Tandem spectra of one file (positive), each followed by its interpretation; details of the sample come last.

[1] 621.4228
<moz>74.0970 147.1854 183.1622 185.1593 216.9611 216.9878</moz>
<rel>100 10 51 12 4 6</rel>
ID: Not annotated. Observed at 9.0 min.

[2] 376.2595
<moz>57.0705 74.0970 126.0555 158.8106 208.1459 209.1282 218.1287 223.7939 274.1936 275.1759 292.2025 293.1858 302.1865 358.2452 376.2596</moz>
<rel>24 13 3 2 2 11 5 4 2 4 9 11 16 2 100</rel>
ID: Ion formula C21H34N3O3+; adduct and structure open. Class: Benzene and substituted derivatives. Observed at 9.0 min.
Peak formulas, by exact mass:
- 57.0705: C4H9+
- 74.0970: C4H12N+
- 126.0555: C6H8NO2+
- 208.1459: C11H18N3O+ (loss of C10H16O2)
- 209.1282: C11H17N2O2+ (loss of C10H17NO)
- 218.1287: C12H16N3O+ (loss of C9H18O2)
- 274.1936: C18H26O2+•
- 275.1759: C16H23N2O2+ (loss of C5H11NO)
- 292.2025: C16H26N3O2+ (loss of C5H8O)
- 302.1865: C17H24N3O2+ (loss of C4H10O)
- 376.2596: precursor

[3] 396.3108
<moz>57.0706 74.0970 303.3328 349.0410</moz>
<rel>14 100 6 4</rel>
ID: Ion formula C23H42NO4+; adduct and structure open. Observed at 9.2 min.
Peak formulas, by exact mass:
- 57.0706: C4H9+
- 74.0970: C4H12N+

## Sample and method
Source given for the study: environmental samples
MS platform: Q Exactive
Preparation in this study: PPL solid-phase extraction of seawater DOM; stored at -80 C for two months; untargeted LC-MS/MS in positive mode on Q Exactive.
Sample metadata: method: LC-MS/MS positive mode, Q Exactive; setting: CTD cast seawater; material: seawater dissolved organic matter (PPL extract)
Title: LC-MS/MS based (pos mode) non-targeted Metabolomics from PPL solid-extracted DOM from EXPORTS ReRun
